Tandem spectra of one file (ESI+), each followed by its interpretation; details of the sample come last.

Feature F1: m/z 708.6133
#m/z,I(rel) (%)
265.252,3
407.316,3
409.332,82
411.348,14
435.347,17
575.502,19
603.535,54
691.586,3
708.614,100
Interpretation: Composition C43H82NO6+; not identified further. Observed at 537 s.
Fragment ions: m/z 409.332 C25H45O4+; m/z 411.348 C25H47O4+; m/z 435.347 C27H47O4+; m/z 575.502 C37H67O4+; m/z 691.586 C43H79O6+ (NH3 lost); m/z 708.614 C43H82NO6+ (precursor)

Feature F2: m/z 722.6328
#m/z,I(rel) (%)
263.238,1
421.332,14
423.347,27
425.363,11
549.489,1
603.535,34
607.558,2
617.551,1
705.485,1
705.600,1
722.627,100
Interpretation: Composition C44H84NO6+; not identified further. Observed at 551 s.
Fragment ions: m/z 421.332 C26H45O4+; m/z 423.347 C26H47O4+; m/z 425.363 C26H49O4+; m/z 722.627 C44H84NO6+ (precursor)

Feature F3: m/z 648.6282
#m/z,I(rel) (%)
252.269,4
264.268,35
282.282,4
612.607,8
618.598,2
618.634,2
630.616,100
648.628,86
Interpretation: C42H82NO3+; most likely C42H81NO3 as [M+H]+. No structure assigned. Observed at 592 s.
Fragment ions: m/z 264.268 C18H34N+; m/z 612.607 C42H78NO+ (2 H2O lost); m/z 630.616 C42H80NO2+ (H2O lost); m/z 648.628 C42H82NO3+ (precursor)

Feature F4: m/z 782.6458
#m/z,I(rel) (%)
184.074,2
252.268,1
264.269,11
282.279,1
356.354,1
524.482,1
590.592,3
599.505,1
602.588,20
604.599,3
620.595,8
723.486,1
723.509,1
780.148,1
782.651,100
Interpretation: C46H87NO8, [M+H]+: HexCer 18:1;O2/22:1 or an isomer (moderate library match). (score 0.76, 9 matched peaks). Observed at 602 s.
Fragment ions: m/z 184.074 C9H12O4+•; m/z 252.268 C17H34N+; m/z 264.269 C18H34N+; m/z 282.279 C18H36NO+; m/z 602.588 C40H76NO2+; m/z 604.599 C40H78NO2+; m/z 620.595 C40H78NO3+; m/z 782.651 C46H88NO8+ (precursor)

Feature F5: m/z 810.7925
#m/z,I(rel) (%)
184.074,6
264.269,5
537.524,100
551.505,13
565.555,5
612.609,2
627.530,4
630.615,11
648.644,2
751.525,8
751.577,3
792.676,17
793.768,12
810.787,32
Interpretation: C51H104NO5+; most likely C51H100O5 as [M+NH4]+. No structure assigned. Likely class: Glycerolipids. Observed at 658 s.
Fragment ions: m/z 264.269 C18H34N+; m/z 537.524 C35H69O3+; m/z 565.555 C37H73O3+; m/z 810.787 C51H104NO5+ (precursor)

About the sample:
Organism or sample type: Mus musculus
Study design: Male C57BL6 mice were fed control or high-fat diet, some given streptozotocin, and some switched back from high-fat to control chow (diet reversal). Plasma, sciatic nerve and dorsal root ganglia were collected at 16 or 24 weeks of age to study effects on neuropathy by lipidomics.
Time: 24 weeks of age
Material: sciatic nerve
Treatment: high-fat diet
Strain: C57BL/6
Project: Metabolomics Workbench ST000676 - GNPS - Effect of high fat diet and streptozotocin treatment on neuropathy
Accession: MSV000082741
